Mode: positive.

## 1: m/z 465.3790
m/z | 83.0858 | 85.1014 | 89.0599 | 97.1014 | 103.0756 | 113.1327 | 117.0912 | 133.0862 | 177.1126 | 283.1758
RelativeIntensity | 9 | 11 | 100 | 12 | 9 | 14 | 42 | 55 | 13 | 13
Tentative composition C25H53O7+. Elutes at 11.0 min.
Fragment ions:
  83.0858: C6H11+
  85.1014: C6H13+
  97.1014: C7H13+
  103.0756: C5H11O2+
  113.1327: C8H17+
  117.0912: C6H13O2+
  283.1758: C12H27O7+

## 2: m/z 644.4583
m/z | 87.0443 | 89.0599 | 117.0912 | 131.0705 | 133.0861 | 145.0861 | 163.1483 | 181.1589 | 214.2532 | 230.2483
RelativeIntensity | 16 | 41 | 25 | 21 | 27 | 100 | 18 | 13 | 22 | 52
Ion formula C31H66NO12+; adduct and structure open. Elutes at 9.9 min.
Fragment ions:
  87.0443: C4H7O2+
  89.0599: C4H9O2+
  117.0912: C6H13O2+
  131.0705: C6H11O3+
  145.0861: C7H13O3+
  163.1483: C12H19+
  181.1589: C12H21O+
  214.2532: C14H32N+
  230.2483: C14H32NO+

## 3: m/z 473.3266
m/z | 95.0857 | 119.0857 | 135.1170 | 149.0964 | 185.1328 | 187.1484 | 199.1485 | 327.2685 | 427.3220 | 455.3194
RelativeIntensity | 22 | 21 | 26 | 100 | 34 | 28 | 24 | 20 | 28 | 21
Likely formula C29H44O5 ([M+H]+, ion C29H45O5+). Elutes at 9.2 min.
Fragment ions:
  95.0857: C7H11+
  119.0857: C9H11+
  135.1170: C10H15+
  149.0964: C10H13O+
  185.1328: C14H17+
  187.1484: C14H19+
  199.1485: C15H19+
  327.2685: C23H35O+
  427.3220: C28H43O3+ (loss of CH2O2)

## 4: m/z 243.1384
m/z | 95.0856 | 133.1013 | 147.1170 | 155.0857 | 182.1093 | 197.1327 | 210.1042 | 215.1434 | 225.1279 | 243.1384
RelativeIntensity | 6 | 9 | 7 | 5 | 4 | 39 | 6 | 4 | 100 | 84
Ion formula C16H19O2+; adduct and structure open. May be an in-source fragment. Elutes at 10.1 min.
Fragment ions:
  95.0856: C7H11+
  147.1170: C11H15+ (loss of C5H4O2)
  155.0857: C12H11+ (loss of C4H8O2)
  197.1327: C15H17+ (loss of CH2O2)
  225.1279: C16H17O+ (loss of H2O)
  243.1384: precursor

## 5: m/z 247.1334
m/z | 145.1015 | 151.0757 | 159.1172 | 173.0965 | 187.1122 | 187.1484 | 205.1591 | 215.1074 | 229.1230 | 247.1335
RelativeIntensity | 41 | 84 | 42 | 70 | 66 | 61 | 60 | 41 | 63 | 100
Ion formula C15H19O3+; adduct and structure open. Elutes at 9.4 min.
Fragment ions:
  145.1015: C11H13+
  151.0757: C9H11O2+ (loss of C6H8O)
  159.1172: C12H15+ (loss of C3H4O3)
  173.0965: C12H13O+ (loss of C3H6O2)
  187.1122: C13H15O+ (loss of C2H4O2)
  215.1074: C14H15O2+ (loss of CH4O)
  229.1230: C15H17O2+ (loss of H2O)
  247.1335: precursor

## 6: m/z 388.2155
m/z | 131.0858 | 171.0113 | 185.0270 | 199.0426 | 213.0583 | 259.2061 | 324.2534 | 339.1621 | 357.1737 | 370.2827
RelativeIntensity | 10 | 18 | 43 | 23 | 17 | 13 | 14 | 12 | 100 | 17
Likely formula C19H30O5S ([M+NH4]+, ion C19H34NO5S+). Elutes at 8.9 min.
Fragment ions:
  131.0858: C10H11+
  171.0113: C7H7O3S+
  185.0270: C8H9O3S+
  199.0426: C9H11O3S+
  213.0583: C10H13O3S+
  259.2061: C18H27O+
  324.2534: C19H34NO3+ (loss of O2S)
  339.1621: C18H27O4S+ (loss of CH7NO)
  357.1737: C18H29O5S+ (loss of CH5N)

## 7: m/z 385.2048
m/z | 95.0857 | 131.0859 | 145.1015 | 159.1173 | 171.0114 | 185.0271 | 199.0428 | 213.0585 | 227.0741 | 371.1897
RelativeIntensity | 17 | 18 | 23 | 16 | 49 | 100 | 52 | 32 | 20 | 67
Likely formula C20H32O5S ([M+H]+, ion C20H33O5S+). Elutes at 9.3 min.
Fragment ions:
  95.0857: C7H11+
  131.0859: C10H11+
  145.1015: C11H13+
  159.1173: C12H15+
  171.0114: C7H7O3S+
  185.0271: C8H9O3S+
  199.0428: C9H11O3S+
  213.0585: C10H13O3S+
  227.0741: C11H15O3S+
  371.1897: C19H31O5S+ (loss of CH2)

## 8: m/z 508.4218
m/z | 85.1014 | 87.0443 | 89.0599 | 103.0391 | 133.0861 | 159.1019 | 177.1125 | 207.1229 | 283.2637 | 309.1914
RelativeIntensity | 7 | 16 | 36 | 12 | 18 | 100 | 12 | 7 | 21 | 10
Likely formula C27H54O7 ([M+NH4]+, ion C27H58NO7+). Elutes at 11.8 min.
Fragment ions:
  85.1014: C6H13+
  87.0443: C4H7O2+
  103.0391: C4H7O3+
  159.1019: C8H15O3+
  207.1229: C9H19O5+
  309.1914: C14H29O7+

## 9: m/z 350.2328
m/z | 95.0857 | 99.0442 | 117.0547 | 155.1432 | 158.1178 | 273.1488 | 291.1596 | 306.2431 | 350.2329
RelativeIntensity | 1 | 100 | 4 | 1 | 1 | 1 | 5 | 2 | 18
Ion formula C20H32NO4+; adduct and structure open. Elutes at 8.9 min.
Fragment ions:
  99.0442: C5H7O2+
  117.0547: C5H9O3+
  291.1596: C17H23O4+ (loss of C3H9N)
  350.2329: precursor

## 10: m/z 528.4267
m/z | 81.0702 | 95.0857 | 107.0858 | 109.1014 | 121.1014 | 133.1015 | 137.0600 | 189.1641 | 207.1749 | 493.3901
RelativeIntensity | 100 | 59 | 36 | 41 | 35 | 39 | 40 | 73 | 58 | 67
Ion formula C30H58NO6+; adduct and structure open. Elutes at 11.7 min.
Fragment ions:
  81.0702: C6H9+
  95.0857: C7H11+
  107.0858: C8H11+
  109.1014: C8H13+
  121.1014: C9H13+
  137.0600: C8H9O2+
  189.1641: C14H21+
  207.1749: C14H23O+
  493.3901: C30H53O5+ (loss of H2O + NH3)

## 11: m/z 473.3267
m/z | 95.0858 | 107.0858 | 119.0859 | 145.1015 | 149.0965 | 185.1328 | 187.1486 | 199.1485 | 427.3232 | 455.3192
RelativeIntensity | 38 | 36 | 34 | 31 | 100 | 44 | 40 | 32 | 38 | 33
Likely formula C29H44O5 ([M+H]+, ion C29H45O5+). Elutes at 9.5 min.
Fragment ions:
  95.0858: C7H11+
  107.0858: C8H11+
  119.0859: C9H11+
  145.1015: C11H13+
  149.0965: C10H13O+
  185.1328: C14H17+
  187.1486: C14H19+
  199.1485: C15H19+

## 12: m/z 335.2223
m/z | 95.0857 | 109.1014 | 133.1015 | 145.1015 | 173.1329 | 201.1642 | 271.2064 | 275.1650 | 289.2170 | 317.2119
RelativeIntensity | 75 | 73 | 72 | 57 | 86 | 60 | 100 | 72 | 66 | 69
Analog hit: 7-hydroxy-10-(hydroxymethyl)-4,8,11,15-tetramethylbicyclo[11.2.0]pentadeca-4,8,14-trien-6-one | CC1=CC(=O)C(O)C(C)=CC(CO)C(C)CC2C=C(C)C2CC1 | [M+H-H2O]+ | delta +34.0055 | +H2O2. (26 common, 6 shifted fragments) Ion formula C20H31O4+. The formula is firmer than the structure. Elutes at 9.4 min.
Fragment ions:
  95.0857: C7H11+
  109.1014: C8H13+
  145.1015: C11H13+
  173.1329: C13H17+
  201.1642: C15H21+
  275.1650: C17H23O3+ (loss of C3H8O)
  289.2170: C19H29O2+ (loss of CH2O2)
  317.2119: C20H29O3+ (loss of H2O)

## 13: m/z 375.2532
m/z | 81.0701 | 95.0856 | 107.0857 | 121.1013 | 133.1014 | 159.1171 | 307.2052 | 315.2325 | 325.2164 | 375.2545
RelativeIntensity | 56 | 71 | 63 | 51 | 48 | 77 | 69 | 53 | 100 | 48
Ion formula C23H35O4+; adduct and structure open. Elutes at 9.9 min.
Fragment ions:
  81.0701: C6H9+
  95.0856: C7H11+
  107.0857: C8H11+
  121.1013: C9H13+
  159.1171: C12H15+
  307.2052: C22H27O+ (loss of CH8O3)
  315.2325: C21H31O2+ (loss of C2H4O2)
  325.2164: C22H29O2+ (loss of CH6O2)
  375.2545: precursor

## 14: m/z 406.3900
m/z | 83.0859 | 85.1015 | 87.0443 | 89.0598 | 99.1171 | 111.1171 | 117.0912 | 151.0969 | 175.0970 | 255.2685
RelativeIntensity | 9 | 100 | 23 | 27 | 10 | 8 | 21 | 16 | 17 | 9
Likely formula C23H48O4 ([M+NH4]+, ion C23H52NO4+). Elutes at 12.3 min.
Possible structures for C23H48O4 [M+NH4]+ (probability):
  CCCCCCCCCCCCCCOCC(C)OCC(C)OCC(C)O 0.23
  2-[2-(2-tetradecoxypropoxy)propoxy]propan-1-ol, CCCCCCCCCCCCCCOC(C)COC(C)COC(C)CO 0.03
  other 0.74
Fragment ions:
  83.0859: C6H11+
  85.1015: C6H13+
  87.0443: C4H7O2+
  99.1171: C7H15+
  111.1171: C8H15+
  117.0912: C6H13O2+
  151.0969: C6H15O4+

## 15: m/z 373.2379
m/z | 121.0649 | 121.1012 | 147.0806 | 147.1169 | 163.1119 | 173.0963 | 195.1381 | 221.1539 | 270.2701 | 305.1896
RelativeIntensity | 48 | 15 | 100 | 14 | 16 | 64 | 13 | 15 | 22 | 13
Ion formula C23H33O4+; adduct and structure open. Elutes at 9.7 min.
Fragment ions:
  121.0649: C8H9O+
  121.1012: C9H13+
  147.0806: C10H11O+
  147.1169: C11H15+
  163.1119: C11H15O+
  173.0963: C12H13O+
  195.1381: C12H19O2+
  221.1539: C14H21O2+
  305.1896: C22H25O+ (loss of CH8O3)

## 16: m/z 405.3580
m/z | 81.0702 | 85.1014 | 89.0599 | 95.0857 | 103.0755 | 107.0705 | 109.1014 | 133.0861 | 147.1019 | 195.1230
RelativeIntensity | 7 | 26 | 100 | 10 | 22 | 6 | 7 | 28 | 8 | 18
Ion formula C23H49O5+; adduct and structure open. Another ion of the same compound would help confirm this. Elutes at 11.5 min.
Fragment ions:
  81.0702: C6H9+
  85.1014: C6H13+
  95.0857: C7H11+
  103.0755: C5H11O2+
  107.0705: C4H11O3+
  109.1014: C8H13+
  147.1019: C7H15O3+
  195.1230: C8H19O5+

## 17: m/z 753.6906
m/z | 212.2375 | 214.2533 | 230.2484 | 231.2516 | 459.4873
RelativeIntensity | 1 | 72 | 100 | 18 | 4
No annotation. Elutes at 9.9 min.

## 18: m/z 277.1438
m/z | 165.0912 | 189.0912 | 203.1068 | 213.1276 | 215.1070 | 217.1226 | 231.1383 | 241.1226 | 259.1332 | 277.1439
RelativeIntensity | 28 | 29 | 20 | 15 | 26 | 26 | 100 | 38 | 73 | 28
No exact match. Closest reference: artemisinin, CC1CCC2C(C)C(=O)OC3OC4(C)CCC1C32OO4 ([M+H-H2O]+ 265.1434), shifted by +12.0000 (+C). 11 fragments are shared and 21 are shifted. Ion formula C16H21O4+. The scaffold is a hypothesis. Elutes at 9.1 min.
Fragment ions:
  165.0912: C10H13O2+
  189.0912: C12H13O2+ (loss of C4H8O2)
  203.1068: C13H15O2+ (loss of C3H6O2)
  213.1276: C15H17O+ (loss of CH2O2 + H2O)
  217.1226: C14H17O2+ (loss of C2H4O2)
  231.1383: C15H19O2+ (loss of CH2O2)
  241.1226: C16H17O2+ (loss of 2 H2O)
  259.1332: C16H19O3+ (loss of H2O)
  277.1439: precursor

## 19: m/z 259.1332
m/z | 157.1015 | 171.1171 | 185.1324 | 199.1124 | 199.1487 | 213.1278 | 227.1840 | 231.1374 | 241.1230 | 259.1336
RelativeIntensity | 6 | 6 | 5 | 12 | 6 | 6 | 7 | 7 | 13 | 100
Ion formula C16H19O3+; adduct and structure open. Possibly an in-source product of scan 18. Elutes at 9.1 min.
Fragment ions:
  157.1015: C12H13+
  171.1171: C13H15+ (loss of C3H4O3)
  185.1324: C14H17+ (loss of C2H2O3)
  199.1124: C14H15O+ (loss of C2H4O2)
  213.1278: C15H17O+ (loss of CH2O2)
  231.1374: C15H19O2+ (loss of CO)
  241.1230: C16H17O2+ (loss of H2O)
  259.1336: precursor

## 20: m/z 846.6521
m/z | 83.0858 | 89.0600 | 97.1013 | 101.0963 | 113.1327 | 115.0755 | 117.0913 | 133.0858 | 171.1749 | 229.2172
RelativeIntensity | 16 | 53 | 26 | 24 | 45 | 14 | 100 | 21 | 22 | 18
Likely formula C43H88O14 ([M+NH4]+, ion C43H92NO14+). Likely class: Organooxygen compounds. Elutes at 11.6 min.
Fragment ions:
  83.0858: C6H11+
  89.0600: C4H9O2+
  97.1013: C7H13+
  101.0963: C6H13O+
  113.1327: C8H17+
  115.0755: C6H11O2+
  117.0913: C6H13O2+
  171.1749: C11H23O+
  229.2172: C14H29O2+

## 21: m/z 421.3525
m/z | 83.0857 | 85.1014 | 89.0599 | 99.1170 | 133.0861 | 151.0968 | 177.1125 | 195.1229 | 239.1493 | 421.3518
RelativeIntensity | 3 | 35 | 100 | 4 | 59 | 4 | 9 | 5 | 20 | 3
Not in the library, but it fragments like Laureth-5 (CCCCCCCCCCCCOCCOCCOCCOCCOCCO) offset by +14.0157 = +CH2. (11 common, 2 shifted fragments) So [M+H]+ of C23H48O6. Likely change: one more CH2 (methylated form or homolog). The link is tentative. Elutes at 10.9 min.
Fragment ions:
  85.1014: C6H13+
  99.1170: C7H15+
  151.0968: C6H15O4+
  195.1229: C8H19O5+
  239.1493: C10H23O6+
  421.3518: precursor

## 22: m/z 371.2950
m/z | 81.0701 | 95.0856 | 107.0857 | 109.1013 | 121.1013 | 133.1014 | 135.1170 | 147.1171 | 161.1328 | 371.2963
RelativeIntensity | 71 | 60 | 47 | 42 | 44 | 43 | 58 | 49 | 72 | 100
Ion formula C25H39O2+; adduct and structure open. Elutes at 10.2 min.
Fragment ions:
  81.0701: C6H9+
  95.0856: C7H11+
  107.0857: C8H11+
  109.1013: C8H13+
  121.1013: C9H13+
  135.1170: C10H15+
  147.1171: C11H15+
  161.1328: C12H17+
  371.2963: precursor

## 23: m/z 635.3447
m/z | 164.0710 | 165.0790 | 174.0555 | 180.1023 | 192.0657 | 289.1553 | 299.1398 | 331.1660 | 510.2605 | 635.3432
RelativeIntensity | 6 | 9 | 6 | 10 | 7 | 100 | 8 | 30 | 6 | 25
Likely formula C35H46N4O7 ([M+H]+, ion C35H47N4O7+). Elutes at 9.4 min.
Fragment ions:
  164.0710: C9H10NO2+
  174.0555: C10H8NO2+
  180.1023: C10H14NO2+
  192.0657: C10H10NO3+
  289.1553: C16H21N2O3+
  299.1398: C17H19N2O3+
  331.1660: C18H23N2O4+
  510.2605: C28H36N3O6+
  635.3432: precursor

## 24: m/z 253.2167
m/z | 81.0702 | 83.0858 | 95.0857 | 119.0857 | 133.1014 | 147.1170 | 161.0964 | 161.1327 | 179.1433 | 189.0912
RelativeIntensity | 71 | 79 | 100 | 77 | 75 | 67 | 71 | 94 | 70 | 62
Ion formula C16H29O2+; adduct and structure open. Elutes at 9.4 min.
Fragment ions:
  81.0702: C6H9+
  83.0858: C6H11+
  95.0857: C7H11+
  119.0857: C9H11+
  179.1433: C12H19O+ (loss of C4H10O)

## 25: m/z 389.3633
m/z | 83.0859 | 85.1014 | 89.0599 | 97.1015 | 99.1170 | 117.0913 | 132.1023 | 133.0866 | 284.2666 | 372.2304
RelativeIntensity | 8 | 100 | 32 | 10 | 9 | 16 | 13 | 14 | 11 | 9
Likely formula C23H48O4 ([M+H]+, ion C23H49O4+). Elutes at 12.3 min.
Possible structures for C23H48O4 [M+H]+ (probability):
  2-[2-(2-heptadecoxyethoxy)ethoxy]ethanol, CCCCCCCCCCCCCCCCCOCCOCCOCCO 0.26
  other 0.74
Fragment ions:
  83.0859: C6H11+
  85.1014: C6H13+
  97.1015: C7H13+
  99.1170: C7H15+
  117.0913: C6H13O2+

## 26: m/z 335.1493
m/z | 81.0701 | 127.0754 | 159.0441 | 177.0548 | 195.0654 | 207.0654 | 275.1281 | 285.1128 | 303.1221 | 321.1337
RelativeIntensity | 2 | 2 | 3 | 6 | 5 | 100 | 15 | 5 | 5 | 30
[M+H]+ of C18H22O6; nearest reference COC(=O)CCC(C)=CCc1c(O)c2c(c(C)c1OC)COC2=O, or a close isomer. Elutes at 9.7 min.
Fragment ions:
  159.0441: C10H7O2+
  177.0548: C10H9O3+
  195.0654: C10H11O4+
  207.0654: C11H11O4+
  275.1281: C16H19O4+ (loss of C2H4O2)
  285.1128: C17H17O4+ (loss of CH6O2)
  321.1337: C17H21O6+ (loss of CH2)

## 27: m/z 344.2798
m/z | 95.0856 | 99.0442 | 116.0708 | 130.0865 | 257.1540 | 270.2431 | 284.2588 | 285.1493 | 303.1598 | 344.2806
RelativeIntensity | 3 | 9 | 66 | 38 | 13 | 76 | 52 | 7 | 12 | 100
Ion formula C19H38NO4+; adduct and structure open. Elutes at 9.9 min.
Fragment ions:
  95.0856: C7H11+
  99.0442: C5H7O2+
  116.0708: C5H10NO2+
  130.0865: C6H12NO2+
  270.2431: C16H32NO2+ (loss of C3H6O2)
  284.2588: C17H34NO2+ (loss of C2H4O2)
  344.2806: precursor

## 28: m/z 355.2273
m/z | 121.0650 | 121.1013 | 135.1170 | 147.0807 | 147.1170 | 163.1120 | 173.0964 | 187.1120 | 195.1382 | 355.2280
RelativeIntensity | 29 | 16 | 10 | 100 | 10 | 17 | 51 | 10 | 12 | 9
Ion formula C23H31O3+; adduct and structure open. Elutes at 9.7 min.
Fragment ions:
  121.0650: C8H9O+
  121.1013: C9H13+
  135.1170: C10H15+
  147.0807: C10H11O+
  147.1170: C11H15+
  163.1120: C11H15O+
  173.0964: C12H13O+
  187.1120: C13H15O+
  195.1382: C12H19O2+
  355.2280: precursor

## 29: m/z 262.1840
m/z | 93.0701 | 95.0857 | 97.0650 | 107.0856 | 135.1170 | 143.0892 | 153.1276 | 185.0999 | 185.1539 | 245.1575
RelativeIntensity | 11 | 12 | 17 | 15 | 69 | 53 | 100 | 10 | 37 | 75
Formula only (level 4): C13H27NO2S, [M+H]+. Elutes at 9.0 min.
Fragment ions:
  93.0701: C7H9+
  95.0857: C7H11+
  97.0650: C6H9O+
  107.0856: C8H11+
  135.1170: C10H15+
  143.0892: C8H15S+
  153.1276: C10H17O+
  185.0999: C10H17OS+ (loss of C3H11NO)
  185.1539: C11H21O2+ (loss of C2H7NS)
  245.1575: C13H25O2S+ (loss of NH3)

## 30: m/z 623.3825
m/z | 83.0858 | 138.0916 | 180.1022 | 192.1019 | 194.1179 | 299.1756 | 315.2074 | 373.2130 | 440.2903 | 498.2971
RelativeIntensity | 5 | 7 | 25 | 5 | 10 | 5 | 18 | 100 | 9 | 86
Not annotated. Elutes at 9.0 min.

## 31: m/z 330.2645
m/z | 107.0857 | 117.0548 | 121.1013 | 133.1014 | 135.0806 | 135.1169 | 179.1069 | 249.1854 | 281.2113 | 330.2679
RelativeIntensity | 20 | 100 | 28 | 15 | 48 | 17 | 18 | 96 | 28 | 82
Not annotated. Elutes at 8.6 min.

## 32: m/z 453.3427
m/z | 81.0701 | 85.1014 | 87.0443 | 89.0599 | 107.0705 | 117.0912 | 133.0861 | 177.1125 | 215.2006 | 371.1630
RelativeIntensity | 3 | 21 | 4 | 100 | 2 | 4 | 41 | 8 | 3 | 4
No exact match. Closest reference: Laureth-5, CCCCCCCCCCCCOCCOCCOCCOCCOCCO ([M+H]+ 407.3367), shifted by +46.0055 (+CH2O2). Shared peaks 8, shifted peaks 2. So [M+H]+ of C23H48O8. Treat the relationship as a lead only. Elutes at 10.0 min.
Fragment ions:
  85.1014: C6H13+
  87.0443: C4H7O2+
  89.0599: C4H9O2+
  117.0912: C6H13O2+
  177.1125: C8H17O4+
  215.2006: C13H27O2+

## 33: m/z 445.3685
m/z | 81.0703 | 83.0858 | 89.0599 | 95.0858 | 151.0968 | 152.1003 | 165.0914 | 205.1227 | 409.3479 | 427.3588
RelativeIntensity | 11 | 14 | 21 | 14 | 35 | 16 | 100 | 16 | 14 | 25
Ion formula C29H49O3+; adduct and structure open. Elutes at 11.9 min.
Possible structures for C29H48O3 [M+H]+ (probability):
  Cc1c(C)c2c(c(C)c1O)CC(=O)C(C)(CCCC(C)CCCC(C)CCCC(C)C)O2 0.09
  Cc1c(C)c2c(c(C)c1O)CCC(C)(CCCC(C)CCCC(C)CCCC1(C)CO1)O2 (in silico) 0.07
  Cc1c(C)c2c(c(C)c1O)CCC(C)(CCCC(C)CCCC(C)CCC1OC1(C)C)O2 (in silico) 0.03
  other 0.81
Fragment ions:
  81.0703: C6H9+
  83.0858: C6H11+
  95.0858: C7H11+
  165.0914: C10H13O2+
  205.1227: C13H17O2+
  409.3479: C29H45O+ (loss of 2 H2O)
  427.3588: C29H47O2+ (loss of H2O)

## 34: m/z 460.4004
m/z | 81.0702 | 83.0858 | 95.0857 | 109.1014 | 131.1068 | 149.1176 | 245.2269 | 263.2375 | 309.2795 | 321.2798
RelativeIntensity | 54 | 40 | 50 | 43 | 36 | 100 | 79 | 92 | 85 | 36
Ion formula C26H54NO5+; adduct and structure open. Another ion of the same compound would help confirm this. Elutes at 12.1 min.
Fragment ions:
  81.0702: C6H9+
  83.0858: C6H11+
  95.0857: C7H11+
  109.1014: C8H13+
  131.1068: C7H15O2+
  149.1176: C7H17O3+
  245.2269: C18H29+

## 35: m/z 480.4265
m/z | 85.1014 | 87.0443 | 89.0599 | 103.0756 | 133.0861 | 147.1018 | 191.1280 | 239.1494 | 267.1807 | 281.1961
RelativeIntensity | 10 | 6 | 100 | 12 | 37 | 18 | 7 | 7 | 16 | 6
Likely formula C26H54O6 ([M+NH4]+, ion C26H58NO6+). Elutes at 11.6 min.
Possible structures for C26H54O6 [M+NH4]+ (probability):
  CCCCCCCCCCCCCCOCC(C)OCC(C)OCCOCCOCCO 0.21
  2-[2-[2-[2-(2-hexadecoxyethoxy)ethoxy]ethoxy]ethoxy]ethanol, CCCCCCCCCCCCCCCCOCCOCCOCCOCCOCCO 0.04
  other 0.75
Fragment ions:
  85.1014: C6H13+
  87.0443: C4H7O2+
  103.0756: C5H11O2+
  147.1018: C7H15O3+
  191.1280: C9H19O4+
  239.1494: C10H23O6+
  267.1807: C12H27O6+
  281.1961: C13H29O6+

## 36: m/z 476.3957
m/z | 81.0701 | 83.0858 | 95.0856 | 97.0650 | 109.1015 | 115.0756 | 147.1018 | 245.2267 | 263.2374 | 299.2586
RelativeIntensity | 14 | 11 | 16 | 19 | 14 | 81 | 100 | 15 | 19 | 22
Likely formula C26H50O6 ([M+NH4]+, ion C26H54NO6+). Elutes at 11.8 min.
Fragment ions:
  81.0701: C6H9+
  83.0858: C6H11+
  95.0856: C7H11+
  97.0650: C6H9O+
  109.1015: C8H13+
  115.0756: C6H11O2+
  147.1018: C7H15O3+
  245.2267: C18H29+
  299.2586: C18H35O3+

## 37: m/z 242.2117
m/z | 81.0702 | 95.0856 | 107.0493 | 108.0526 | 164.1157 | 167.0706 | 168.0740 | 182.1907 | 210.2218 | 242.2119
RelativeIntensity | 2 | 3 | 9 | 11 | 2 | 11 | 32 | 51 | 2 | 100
Ion formula C14H28NO2+; adduct and structure open. Elutes at 8.3 min.
Fragment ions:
  81.0702: C6H9+
  95.0856: C7H11+
  107.0493: C7H7O+
  182.1907: C12H24N+ (loss of C2H4O2)
  242.2119: precursor

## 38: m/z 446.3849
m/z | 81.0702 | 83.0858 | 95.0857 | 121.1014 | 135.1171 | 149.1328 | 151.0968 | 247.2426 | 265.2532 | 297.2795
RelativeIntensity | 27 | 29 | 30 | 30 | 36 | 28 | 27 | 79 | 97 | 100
Ion formula C25H52NO5+; adduct and structure open. Another ion of the same compound would help confirm this. Elutes at 12.1 min.
Fragment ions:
  81.0702: C6H9+
  83.0858: C6H11+
  95.0857: C7H11+
  121.1014: C9H13+
  135.1171: C10H15+
  149.1328: C11H17+
  151.0968: C6H15O4+
  297.2795: C19H37O2+

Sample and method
Source given for the study: environmental samples
Instrument: Q Exactive
Material: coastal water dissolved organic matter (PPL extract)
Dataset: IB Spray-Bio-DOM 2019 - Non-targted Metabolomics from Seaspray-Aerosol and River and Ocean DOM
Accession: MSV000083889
